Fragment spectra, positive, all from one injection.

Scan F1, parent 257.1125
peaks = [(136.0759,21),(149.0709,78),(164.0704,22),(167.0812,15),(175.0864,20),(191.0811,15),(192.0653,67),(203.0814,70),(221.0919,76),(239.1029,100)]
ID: Ion C11H17N2O5+, likely [M+H]+ of C11H16N2O5; structure open. (p = 0.80). It comes off at 137 s.
Fragment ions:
m/z 136.0759 C8H10NO+
m/z 149.0709 C8H9N2O+
m/z 164.0704 C9H10NO2+ (loss of C2H7NO3)
m/z 167.0812 C8H11N2O2+ (loss of C3H6O3)
m/z 175.0864 C10H11N2O+ (loss of CH6O4)
m/z 191.0811 C10H11N2O2+ (loss of CH6O3)
m/z 192.0653 C10H10NO3+ (loss of CH7NO2)
m/z 203.0814 C11H11N2O2+ (loss of 3 H2O)
m/z 221.0919 C11H13N2O3+ (loss of 2 H2O)
m/z 239.1029 C11H15N2O4+ (loss of H2O)

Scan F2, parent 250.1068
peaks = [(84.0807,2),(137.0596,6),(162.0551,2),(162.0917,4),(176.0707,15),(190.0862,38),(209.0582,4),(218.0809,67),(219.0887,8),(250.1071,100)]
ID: Composition C13H16NO4+; not identified further. (p = 0.99). It comes off at 147 s.
Fragment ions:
m/z 137.0596 C8H9O2+
m/z 162.0917 C10H12NO+ (loss of C3H4O3)
m/z 176.0707 C10H10NO2+ (loss of C3H6O2)
m/z 190.0862 C11H12NO2+ (loss of C2H4O2)
m/z 218.0809 C12H12NO3+ (loss of CH4O)
m/z 219.0887 C12H13NO3+•
m/z 250.1071 C13H16NO4+ (precursor)

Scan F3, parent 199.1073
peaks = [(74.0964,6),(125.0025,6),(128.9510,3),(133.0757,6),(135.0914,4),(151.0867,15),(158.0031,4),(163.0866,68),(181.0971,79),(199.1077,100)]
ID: Ion C9H15N2O3+, likely [M+H]+ of C9H14N2O3; structure open. (p = 0.75). It comes off at 128 s.
Ranked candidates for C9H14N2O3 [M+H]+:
2-Methyl-3-(2',3',4'-trihydroxybutyl)pyrazine, Cc1nccnc1CC(O)C(O)CO, p=0.29
OCCc1cnc(CCO)c(CO)n1 (in silico), p=0.04
other, p=0.67
Fragment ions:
m/z 74.0964 C4H12N+
m/z 133.0757 C8H9N2+ (loss of CH6O3)
m/z 135.0914 C8H11N2+ (loss of CH2O2 + H2O)
m/z 151.0867 C8H11N2O+ (loss of CH4O2)
m/z 163.0866 C9H11N2O+ (loss of 2 H2O)
m/z 181.0971 C9H13N2O2+ (loss of H2O)
m/z 199.1077 C9H15N2O3+ (precursor)

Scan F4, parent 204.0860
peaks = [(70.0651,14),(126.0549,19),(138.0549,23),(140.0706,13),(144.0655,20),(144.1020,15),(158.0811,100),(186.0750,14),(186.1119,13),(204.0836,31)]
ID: Composition C8H14NO5+; not identified further. (p = 1.00). It comes off at 42 s.
Fragment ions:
m/z 70.0651 C4H8N+
m/z 126.0549 C6H8NO2+ (loss of C2H6O3)
m/z 138.0549 C7H8NO2+ (loss of CH6O3)
m/z 140.0706 C7H10NO2+ (loss of CH2O2 + H2O)
m/z 144.0655 C6H10NO3+ (loss of C2H4O2)
m/z 158.0811 C7H12NO3+ (loss of CH2O2)

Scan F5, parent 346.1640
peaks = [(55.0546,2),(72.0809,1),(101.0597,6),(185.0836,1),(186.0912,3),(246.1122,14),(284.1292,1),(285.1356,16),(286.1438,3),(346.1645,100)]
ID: Formula only (level 4): ion C19H24NO5+; adduct uncertain. It comes off at 153 s.
Fragment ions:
m/z 55.0546 C4H7+
m/z 72.0809 C4H10N+
m/z 101.0597 C5H9O2+
m/z 186.0912 C12H12NO+
m/z 246.1122 C14H16NO3+
m/z 284.1292 C17H18NO3+ (loss of C2H6O2)
m/z 285.1356 C17H19NO3+•
m/z 286.1438 C17H20NO3+ (loss of C2H4O2)
m/z 346.1645 C19H24NO5+ (precursor)

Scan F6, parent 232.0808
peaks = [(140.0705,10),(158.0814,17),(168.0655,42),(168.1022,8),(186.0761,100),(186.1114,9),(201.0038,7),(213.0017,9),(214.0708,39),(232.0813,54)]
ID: Composition C9H14NO6+; not identified further. Likely class: Carboxylic acids and derivatives. (p = 1.00). It comes off at 46 s.
Fragment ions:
m/z 140.0705 C7H10NO2+ (loss of C2H4O4)
m/z 158.0814 C7H12NO3+ (loss of C2H2O3)
m/z 168.0655 C8H10NO3+ (loss of CH2O2 + H2O)
m/z 186.0761 C8H12NO4+ (loss of CH2O2)
m/z 214.0708 C9H12NO5+ (loss of H2O)
m/z 232.0813 C9H14NO6+ (precursor)

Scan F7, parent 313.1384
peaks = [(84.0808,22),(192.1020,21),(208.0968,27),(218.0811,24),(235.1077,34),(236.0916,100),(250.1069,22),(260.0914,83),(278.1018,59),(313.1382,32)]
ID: Composition C14H21N2O6+; not identified further. (p = 0.94). It comes off at 160 s.
Fragment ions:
m/z 84.0808 C5H10N+
m/z 192.1020 C11H14NO2+
m/z 208.0968 C11H14NO3+
m/z 218.0811 C12H12NO3+ (loss of C2H9NO3)
m/z 235.1077 C12H15N2O3+ (loss of C2H6O3)
m/z 236.0916 C12H14NO4+ (loss of C2H7NO2)
m/z 250.1069 C13H16NO4+ (loss of CH5NO2)
m/z 260.0914 C14H14NO4+ (loss of 2 H2O + NH3)
m/z 278.1018 C14H16NO5+ (loss of H2O + NH3)
m/z 313.1382 C14H21N2O6+ (precursor)

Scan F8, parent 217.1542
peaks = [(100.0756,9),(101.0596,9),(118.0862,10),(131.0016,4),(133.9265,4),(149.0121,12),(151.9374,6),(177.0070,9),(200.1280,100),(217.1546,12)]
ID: Ion C10H21N2O3+, likely [M+H]+ of C10H20N2O3; structure open. (p = 0.94). It comes off at 118 s.
Ranked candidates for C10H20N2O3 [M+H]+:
5-(5-aminopentanoylamino)pentanoic acid, NCCCCC(=O)NCCCCC(=O)O, p=0.26
2-(5-aminopentanoylamino)-3-methylbutanoic acid, CC(C)C(NC(=O)CCCCN)C(=O)O, p=0.04
other, p=0.70
Fragment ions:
m/z 100.0756 C5H10NO+
m/z 101.0596 C5H9O2+
m/z 118.0862 C5H12NO2+ (loss of C5H9NO)
m/z 200.1280 C10H18NO3+ (loss of NH3)
m/z 217.1546 C10H21N2O3+ (precursor)

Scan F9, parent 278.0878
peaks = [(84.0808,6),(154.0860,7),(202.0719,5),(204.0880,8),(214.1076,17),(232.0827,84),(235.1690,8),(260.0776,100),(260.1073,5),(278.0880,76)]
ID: Tentative composition C11H12N5O4+. (p = 0.60). It comes off at 132 s.
Fragment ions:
m/z 154.0860 C8H12NO2+
m/z 202.0719 C9H8N5O+ (loss of C2H4O3)
m/z 204.0880 C9H10N5O+ (loss of C2H2O3)
m/z 232.0827 C10H10N5O2+ (loss of CH2O2)
m/z 260.0776 C11H10N5O3+ (loss of H2O)
m/z 278.0880 C11H12N5O4+ (precursor)

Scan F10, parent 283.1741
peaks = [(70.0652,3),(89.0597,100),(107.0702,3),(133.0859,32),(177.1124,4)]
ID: Composition C12H27O7+; not identified further. Likely class: Organooxygen compounds. (p = 1.00). It comes off at 166 s.
Fragment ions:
m/z 89.0597 C4H9O2+
m/z 133.0859 C6H13O3+
m/z 177.1124 C8H17O4+

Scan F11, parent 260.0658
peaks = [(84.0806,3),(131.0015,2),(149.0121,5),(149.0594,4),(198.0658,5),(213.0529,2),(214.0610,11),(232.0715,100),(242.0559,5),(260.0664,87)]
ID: Tentative composition C12H10N3O4+. (p = 0.68). It comes off at 157 s.
Fragment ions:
m/z 149.0594 C9H9O2+
m/z 198.0658 C11H8N3O+ (loss of CH2O3)
m/z 214.0610 C11H8N3O2+ (loss of CH2O2)
m/z 232.0715 C11H10N3O3+ (loss of CO)
m/z 242.0559 C12H8N3O3+ (loss of H2O)
m/z 260.0664 C12H10N3O4+ (precursor)

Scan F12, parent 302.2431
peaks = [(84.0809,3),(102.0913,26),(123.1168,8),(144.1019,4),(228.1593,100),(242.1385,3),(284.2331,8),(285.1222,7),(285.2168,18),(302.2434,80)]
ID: Ion C15H32N3O3+, likely [M+H]+ of C15H31N3O3; structure open. (p = 0.76). It comes off at 150 s.
Fragment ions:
m/z 102.0913 C5H12NO+
m/z 123.1168 C9H15+
m/z 228.1593 C12H22NO3+ (loss of C3H10N2)
m/z 284.2331 C15H30N3O2+ (loss of H2O)
m/z 285.2168 C15H29N2O3+ (loss of NH3)
m/z 302.2434 C15H32N3O3+ (precursor)

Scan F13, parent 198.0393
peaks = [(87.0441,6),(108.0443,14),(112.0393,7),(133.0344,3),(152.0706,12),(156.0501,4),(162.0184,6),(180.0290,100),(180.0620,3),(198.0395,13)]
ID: Ion C8H8NO5+, likely [M+H]+ of C8H7NO5; structure open. (p = 0.94). It comes off at 97 s.
Ranked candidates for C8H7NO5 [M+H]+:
2-amino-5-hydroxybenzene-1,3-dicarboxylic acid, Nc1c(C(=O)O)cc(O)cc1C(=O)O, p=0.16
Ichiba acid, Cc1ncc(C(=O)O)c(C(=O)O)c1O, p=0.05
other, p=0.79
Fragment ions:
m/z 108.0443 C6H6NO+ (loss of C2H2O4)
m/z 112.0393 C5H6NO2+ (loss of C3H2O3)
m/z 180.0290 C8H6NO4+ (loss of H2O)
m/z 198.0395 C8H8NO5+ (precursor)

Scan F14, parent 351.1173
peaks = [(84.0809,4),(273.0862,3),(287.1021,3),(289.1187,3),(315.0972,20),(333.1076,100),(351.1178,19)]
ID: Composition C16H19N2O7+; not identified further. (p = 0.99). It comes off at 171 s.
Fragment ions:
m/z 84.0809 C5H10N+
m/z 315.0972 C16H15N2O5+ (loss of 2 H2O)
m/z 333.1076 C16H17N2O6+ (loss of H2O)
m/z 351.1178 C16H19N2O7+ (precursor)

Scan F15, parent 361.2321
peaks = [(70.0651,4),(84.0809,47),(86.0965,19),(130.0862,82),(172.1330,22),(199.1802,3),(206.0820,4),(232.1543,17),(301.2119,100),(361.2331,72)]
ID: Ion C17H33N2O6+, likely [M+H]+ of C17H32N2O6; structure open. Likely class: Carboxylic acids and derivatives. (p = 0.94). It comes off at 161 s.
Fragment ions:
m/z 70.0651 C4H8N+
m/z 84.0809 C5H10N+
m/z 86.0965 C5H12N+
m/z 130.0862 C6H12NO2+
m/z 172.1330 C9H18NO2+
m/z 232.1543 C11H22NO4+
m/z 301.2119 C15H29N2O4+ (loss of C2H4O2)
m/z 361.2331 C17H33N2O6+ (precursor)

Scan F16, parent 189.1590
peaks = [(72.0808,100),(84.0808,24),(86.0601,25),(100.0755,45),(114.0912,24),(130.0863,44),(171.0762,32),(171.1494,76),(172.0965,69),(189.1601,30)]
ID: Composition C9H21N2O2+; not identified further. (p = 1.00). It comes off at 37 s.
Fragment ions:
m/z 72.0808 C4H10N+
m/z 84.0808 C5H10N+
m/z 86.0601 C4H8NO+
m/z 100.0755 C5H10NO+ (loss of C4H11NO)
m/z 114.0912 C6H12NO+ (loss of C3H9NO)
m/z 130.0863 C6H12NO2+ (loss of C3H9N)
m/z 171.1494 C9H19N2O+ (loss of H2O)
m/z 189.1601 C9H21N2O2+ (precursor)

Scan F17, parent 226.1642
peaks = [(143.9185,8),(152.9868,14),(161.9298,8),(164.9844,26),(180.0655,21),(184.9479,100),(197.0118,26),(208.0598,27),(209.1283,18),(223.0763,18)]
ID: Not annotated. It comes off at 94 s.

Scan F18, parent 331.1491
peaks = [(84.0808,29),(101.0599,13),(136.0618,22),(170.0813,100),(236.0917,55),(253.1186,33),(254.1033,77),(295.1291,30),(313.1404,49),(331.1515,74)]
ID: Ion C14H23N2O7+, likely [M+H]+ of C14H22N2O7; structure open. (p = 0.75). It comes off at 133 s.
Fragment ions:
m/z 84.0808 C5H10N+
m/z 101.0599 C5H9O2+
m/z 170.0813 C8H12NO3+
m/z 236.0917 C12H14NO4+ (loss of C2H9NO3)
m/z 253.1186 C12H17N2O4+ (loss of C2H6O3)
m/z 254.1033 C12H16NO5+ (loss of C2H7NO2)
m/z 295.1291 C14H19N2O5+ (loss of 2 H2O)
m/z 313.1404 C14H21N2O6+ (loss of H2O)
m/z 331.1515 C14H23N2O7+ (precursor)

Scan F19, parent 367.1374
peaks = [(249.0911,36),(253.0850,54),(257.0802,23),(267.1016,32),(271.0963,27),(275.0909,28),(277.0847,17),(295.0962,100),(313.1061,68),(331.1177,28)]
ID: Ion C18H23O8+, likely [M+H]+ of C18H22O8; structure open. (p = 0.99). It comes off at 164 s.
Ranked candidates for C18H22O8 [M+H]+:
3-[2,3,4-tris(2-carboxyethyl)phenyl]propanoic acid, O=C(O)CCc1ccc(CCC(=O)O)c(CCC(=O)O)c1CCC(=O)O, p=0.07
OCc1c(-c2c(CO)c(CO)c(CO)c(CO)c2CO)ccc(O)c1O, p=0.04
other, p=0.89
Fragment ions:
m/z 249.0911 C17H13O2+
m/z 253.0850 C16H13O3+
m/z 257.0802 C15H13O4+
m/z 267.1016 C17H15O3+
m/z 271.0963 C16H15O4+ (loss of C2H8O4)
m/z 275.0909 C15H15O5+ (loss of C3H8O3)
m/z 277.0847 C18H13O3+ (loss of H10O5)
m/z 295.0962 C18H15O4+ (loss of H8O4)
m/z 313.1061 C18H17O5+ (loss of 3 H2O)
m/z 331.1177 C18H19O6+ (loss of 2 H2O)

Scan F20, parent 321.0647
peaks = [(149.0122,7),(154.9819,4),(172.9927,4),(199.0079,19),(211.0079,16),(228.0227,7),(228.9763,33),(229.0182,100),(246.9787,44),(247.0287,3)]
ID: No annotation. It comes off at 67 s.

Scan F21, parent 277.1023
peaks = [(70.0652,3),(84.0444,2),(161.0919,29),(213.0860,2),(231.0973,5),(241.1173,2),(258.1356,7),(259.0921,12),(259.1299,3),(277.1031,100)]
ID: Ion C10H17N2O7+, likely [M+H]+ of C10H16N2O7; structure open. (p = 0.93). It comes off at 41 s.
Fragment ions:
m/z 70.0652 C4H8N+
m/z 84.0444 C4H6NO+
m/z 161.0919 C6H13N2O3+
m/z 213.0860 C9H13N2O4+ (loss of CH2O2 + H2O)
m/z 231.0973 C9H15N2O5+ (loss of CH2O2)
m/z 259.0921 C10H15N2O6+ (loss of H2O)
m/z 277.1031 C10H17N2O7+ (precursor)

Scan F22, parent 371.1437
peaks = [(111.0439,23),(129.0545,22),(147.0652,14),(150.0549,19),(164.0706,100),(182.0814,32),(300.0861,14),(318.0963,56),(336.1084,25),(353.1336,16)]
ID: Composition C16H23N2O8+; not identified further. (p = 0.95). It comes off at 158 s.
Fragment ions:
m/z 111.0439 C6H7O2+
m/z 129.0545 C6H9O3+
m/z 147.0652 C6H11O4+
m/z 150.0549 C8H8NO2+
m/z 164.0706 C9H10NO2+
m/z 182.0814 C9H12NO3+
m/z 300.0861 C16H14NO5+ (loss of H9NO3)
m/z 318.0963 C16H16NO6+ (loss of 2 H2O + NH3)
m/z 336.1084 C16H18NO7+ (loss of H2O + NH3)
m/z 353.1336 C16H21N2O7+ (loss of H2O)

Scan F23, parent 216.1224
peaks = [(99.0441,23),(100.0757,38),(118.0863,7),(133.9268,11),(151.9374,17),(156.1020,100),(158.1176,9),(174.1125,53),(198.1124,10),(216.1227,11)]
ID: Composition C10H18NO4+; not identified further. (p = 1.00). It comes off at 165 s.
Fragment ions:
m/z 99.0441 C5H7O2+
m/z 100.0757 C5H10NO+
m/z 118.0863 C5H12NO2+ (loss of C5H6O2)
m/z 156.1020 C8H14NO2+ (loss of C2H4O2)
m/z 158.1176 C8H16NO2+ (loss of C2H2O2)
m/z 174.1125 C8H16NO3+ (loss of C2H2O)
m/z 198.1124 C10H16NO3+ (loss of H2O)
m/z 216.1227 C10H18NO4+ (precursor)

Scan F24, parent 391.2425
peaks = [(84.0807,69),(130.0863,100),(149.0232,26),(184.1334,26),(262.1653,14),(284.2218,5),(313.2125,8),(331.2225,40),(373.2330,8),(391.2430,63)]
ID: Ion C18H35N2O7+, likely [M+H]+ of C18H34N2O7; structure open. Likely class: Carboxylic acids and derivatives. (p = 0.99). It comes off at 163 s.
Fragment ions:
m/z 84.0807 C5H10N+
m/z 130.0863 C6H12NO2+
m/z 149.0232 C8H5O3+
m/z 184.1334 C10H18NO2+
m/z 262.1653 C12H24NO5+
m/z 284.2218 C16H30NO3+
m/z 313.2125 C16H29N2O4+ (loss of C2H6O3)
m/z 331.2225 C16H31N2O5+ (loss of C2H4O2)
m/z 373.2330 C18H33N2O6+ (loss of H2O)
m/z 391.2430 C18H35N2O7+ (precursor)

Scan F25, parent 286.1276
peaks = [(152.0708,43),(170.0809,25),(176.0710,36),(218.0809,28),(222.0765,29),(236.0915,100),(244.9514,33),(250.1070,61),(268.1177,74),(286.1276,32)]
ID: Ion C13H20NO6+, likely [M+H]+ of C13H19NO6; structure open. (p = 0.90). It comes off at 152 s.
Ranked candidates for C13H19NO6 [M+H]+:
COC1=C(N2C(=O)CCC2CO)CC(O)(CO)CC1=O, p=0.10
other, p=0.90
Fragment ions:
m/z 152.0708 C8H10NO2+
m/z 170.0809 C8H12NO3+
m/z 176.0710 C10H10NO2+
m/z 218.0809 C12H12NO3+ (loss of CH8O3)
m/z 222.0765 C11H12NO4+ (loss of C2H8O2)
m/z 236.0915 C12H14NO4+ (loss of CH6O2)
m/z 250.1070 C13H16NO4+ (loss of 2 H2O)
m/z 268.1177 C13H18NO5+ (loss of H2O)
m/z 286.1276 C13H20NO6+ (precursor)

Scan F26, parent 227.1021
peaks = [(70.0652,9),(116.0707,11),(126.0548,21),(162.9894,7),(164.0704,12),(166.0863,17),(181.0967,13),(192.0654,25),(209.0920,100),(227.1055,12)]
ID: Composition C10H15N2O4+; not identified further. (p = 1.00). It comes off at 140 s.
Fragment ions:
m/z 70.0652 C4H8N+
m/z 116.0707 C5H10NO2+
m/z 126.0548 C6H8NO2+
m/z 164.0704 C9H10NO2+ (loss of CH5NO2)
m/z 166.0863 C9H12NO2+ (loss of CH3NO2)
m/z 181.0967 C9H13N2O2+ (loss of CH2O2)
m/z 192.0654 C10H10NO3+ (loss of H2O + NH3)
m/z 209.0920 C10H13N2O3+ (loss of H2O)

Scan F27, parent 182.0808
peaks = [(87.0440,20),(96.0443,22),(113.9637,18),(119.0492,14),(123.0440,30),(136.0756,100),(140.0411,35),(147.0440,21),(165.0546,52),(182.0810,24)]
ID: Ion C9H12NO3+, likely [M+H]+ of C9H11NO3; structure open. (p = 1.00). It comes off at 85 s.
Ranked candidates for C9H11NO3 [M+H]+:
Tyrosine, NC(Cc1ccc(O)cc1)C(=O)O, p=0.35
o-Tyrosine, NC(Cc1ccccc1O)C(=O)O, p=0.05
other, p=0.60
Fragment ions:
m/z 87.0440 C4H7O2+ (loss of C5H5NO)
m/z 96.0443 C5H6NO+ (loss of C4H6O2)
m/z 119.0492 C8H7O+ (loss of CH5NO2)
m/z 123.0440 C7H7O2+ (loss of C2H5NO)
m/z 136.0756 C8H10NO+ (loss of CH2O2)
m/z 147.0440 C9H7O2+ (loss of H2O + NH3)
m/z 165.0546 C9H9O3+ (loss of NH3)
m/z 182.0810 C9H12NO3+ (precursor)

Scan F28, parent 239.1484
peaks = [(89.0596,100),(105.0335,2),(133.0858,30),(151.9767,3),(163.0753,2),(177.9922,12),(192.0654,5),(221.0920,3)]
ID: Composition C10H23O6+; not identified further. Likely class: Organooxygen compounds. May be an in-source fragment. (p = 1.00). It comes off at 155 s.
Fragment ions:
m/z 89.0596 C4H9O2+
m/z 133.0858 C6H13O3+

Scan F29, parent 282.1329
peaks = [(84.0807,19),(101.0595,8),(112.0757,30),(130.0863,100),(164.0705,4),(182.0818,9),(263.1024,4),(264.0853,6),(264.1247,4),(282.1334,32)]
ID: Ion C14H20NO5+, likely [M+H]+ of C14H19NO5; structure open. (p = 0.87). It comes off at 147 s.
Fragment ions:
m/z 84.0807 C5H10N+
m/z 101.0595 C5H9O2+
m/z 112.0757 C6H10NO+
m/z 130.0863 C6H12NO2+
m/z 164.0705 C9H10NO2+
m/z 182.0818 C9H12NO3+
m/z 282.1334 C14H20NO5+ (precursor)

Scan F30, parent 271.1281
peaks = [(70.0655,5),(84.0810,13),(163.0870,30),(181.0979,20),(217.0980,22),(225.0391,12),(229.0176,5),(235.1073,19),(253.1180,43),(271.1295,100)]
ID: Ion C12H19N2O5+, likely [M+H]+ of C12H18N2O5; structure open. (p = 0.91). It comes off at 154 s.
Ranked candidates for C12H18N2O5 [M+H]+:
OCC(O)C=Cc1cnc(CC(O)C(O)CO)cn1, p=0.10
other, p=0.90
Fragment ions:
m/z 70.0655 C4H8N+
m/z 84.0810 C5H10N+
m/z 163.0870 C9H11N2O+
m/z 181.0979 C9H13N2O2+ (loss of C3H6O3)
m/z 217.0980 C12H13N2O2+ (loss of 3 H2O)
m/z 235.1073 C12H15N2O3+ (loss of 2 H2O)
m/z 253.1180 C12H17N2O4+ (loss of H2O)
m/z 271.1295 C12H19N2O5+ (precursor)

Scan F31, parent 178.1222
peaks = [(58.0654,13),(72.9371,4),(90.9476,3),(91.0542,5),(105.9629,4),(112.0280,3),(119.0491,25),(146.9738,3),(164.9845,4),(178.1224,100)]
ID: Ion C11H16NO+, likely [M+H]+ of C11H15NO; structure open. (p = 0.91). It comes off at 45 s.
Fragment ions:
m/z 58.0654 C3H8N+
m/z 91.0542 C7H7+ (loss of C4H9NO)
m/z 119.0491 C8H7O+ (loss of C3H9N)
m/z 178.1224 C11H16NO+ (precursor)

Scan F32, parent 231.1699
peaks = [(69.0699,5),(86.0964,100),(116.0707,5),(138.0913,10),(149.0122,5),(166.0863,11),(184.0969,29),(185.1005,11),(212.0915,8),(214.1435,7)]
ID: Ion C11H23N2O3+, likely [M+H]+ of C11H22N2O3; structure open. Likely class: Carboxylic acids and derivatives. (p = 0.91). It comes off at 151 s.
Ranked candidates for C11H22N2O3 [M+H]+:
Leucylvaline, CC(C)CC(N)C(=O)NC(C(=O)O)C(C)C, p=0.13
other, p=0.87
Fragment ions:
m/z 69.0699 C5H9+
m/z 86.0964 C5H12N+
m/z 116.0707 C5H10NO2+
m/z 138.0913 C8H12NO+ (loss of C3H11NO2)
m/z 214.1435 C11H20NO3+ (loss of NH3)

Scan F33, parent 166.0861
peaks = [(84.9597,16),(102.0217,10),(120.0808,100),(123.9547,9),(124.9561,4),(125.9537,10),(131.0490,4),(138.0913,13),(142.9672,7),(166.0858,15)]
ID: Composition C9H12NO2+; not identified further. (p = 1.00). It comes off at 140 s.
Ranked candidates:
Cinnamic acid, O=C(O)C=Cc1ccccc1 as [M+NH4]+, p=0.23
Phenylalanine, NC(Cc1ccccc1)C(=O)O as [M+H]+, p=0.09
other, p=0.68
Fragment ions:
m/z 120.0808 C8H10N+ (loss of CH2O2)
m/z 131.0490 C9H7O+ (loss of H2O + NH3)
m/z 138.0913 C8H12NO+ (loss of CO)
m/z 166.0858 C9H12NO2+ (precursor)

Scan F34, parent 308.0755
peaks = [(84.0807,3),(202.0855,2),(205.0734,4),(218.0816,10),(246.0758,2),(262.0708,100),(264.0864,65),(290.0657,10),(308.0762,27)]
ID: Ion C14H14NO7+, likely [M+H]+ of C14H13NO7; structure open. (p = 0.89). It comes off at 152 s.
Ranked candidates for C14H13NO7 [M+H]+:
CCC1(O)C(=O)OCc2c1cc1n(c2=O)CC(C(=O)O)=C1O, p=0.10
other, p=0.90
Fragment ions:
m/z 218.0816 C12H12NO3+ (loss of C2H2O4)
m/z 262.0708 C13H12NO5+ (loss of CH2O2)
m/z 264.0864 C13H14NO5+ (loss of CO2)
m/z 290.0657 C14H12NO6+ (loss of H2O)
m/z 308.0762 C14H14NO7+ (precursor)

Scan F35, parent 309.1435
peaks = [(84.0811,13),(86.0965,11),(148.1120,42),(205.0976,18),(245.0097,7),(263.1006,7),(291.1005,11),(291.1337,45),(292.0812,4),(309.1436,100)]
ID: Ion C15H21N2O5+, likely [M+H]+ of C15H20N2O5; structure open. (p = 0.76). It comes off at 148 s.
Fragment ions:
m/z 84.0811 C5H10N+
m/z 86.0965 C5H12N+
m/z 148.1120 C10H14N+
m/z 205.0976 C11H13N2O2+
m/z 291.1337 C15H19N2O4+ (loss of H2O)
m/z 309.1436 C15H21N2O5+ (precursor)

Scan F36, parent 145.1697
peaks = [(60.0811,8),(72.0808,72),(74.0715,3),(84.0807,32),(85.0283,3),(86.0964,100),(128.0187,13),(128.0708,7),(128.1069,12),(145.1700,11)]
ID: Composition C8H21N2+; not identified further. Likely class: Organonitrogen compounds. (p = 1.00). It comes off at 36 s.
Ranked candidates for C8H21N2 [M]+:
C[N+](C)(C)CCCCCN, p=0.16
other, p=0.84
Fragment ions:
m/z 60.0811 C3H10N+ (loss of C5H11N)
m/z 72.0808 C4H10N+ (loss of C4H11N)
m/z 86.0964 C5H12N+ (loss of C3H9N)
m/z 145.1700 C8H21N2+ (precursor)

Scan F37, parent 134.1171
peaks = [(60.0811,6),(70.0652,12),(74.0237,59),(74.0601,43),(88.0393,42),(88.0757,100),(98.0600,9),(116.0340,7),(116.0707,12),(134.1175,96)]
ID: Ion C6H16NO2+, likely [M+H]+ of C6H15NO2; structure open. (p = 0.97). It comes off at 38 s.
Ranked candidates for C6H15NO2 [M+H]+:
CC(C)NC(C)C(O)O (in silico), p=0.08
2-(propylamino)propane-1,1-diol, CCCNC(C)C(O)O, p=0.06
other, p=0.86
Fragment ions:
m/z 60.0811 C3H10N+ (loss of C3H6O2)
m/z 70.0652 C4H8N+ (loss of C2H8O2)
m/z 74.0601 C3H8NO+ (loss of C3H8O)
m/z 88.0757 C4H10NO+ (loss of C2H6O)
m/z 134.1175 C6H16NO2+ (precursor)

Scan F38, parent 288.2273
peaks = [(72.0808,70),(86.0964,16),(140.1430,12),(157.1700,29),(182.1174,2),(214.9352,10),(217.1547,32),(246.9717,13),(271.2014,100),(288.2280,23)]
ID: Ion C14H30N3O3+, likely [M+H]+ of C14H29N3O3; structure open. (p = 0.78). It comes off at 83 s.
Fragment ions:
m/z 72.0808 C4H10N+
m/z 86.0964 C5H12N+
m/z 140.1430 C9H18N+
m/z 157.1700 C9H21N2+
m/z 217.1547 C10H21N2O3+ (loss of C4H9N)
m/z 271.2014 C14H27N2O3+ (loss of NH3)
m/z 288.2280 C14H30N3O3+ (precursor)

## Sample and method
Sample origin: Equus quagga boehmi
MS platform: Q Exactive
Study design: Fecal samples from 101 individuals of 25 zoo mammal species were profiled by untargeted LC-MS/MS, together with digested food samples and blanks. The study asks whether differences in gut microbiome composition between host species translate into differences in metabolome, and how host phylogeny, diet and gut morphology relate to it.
Preparation in this study: Feces (10% w/v in anaerobic PBS-glycerol) extracted overnight in 50% methanol; foods given in vitro pepsin/pancreatin digestion. Acquity UPLC I-Class coupled to Q Exactive Orbitrap, DDA.
Sample: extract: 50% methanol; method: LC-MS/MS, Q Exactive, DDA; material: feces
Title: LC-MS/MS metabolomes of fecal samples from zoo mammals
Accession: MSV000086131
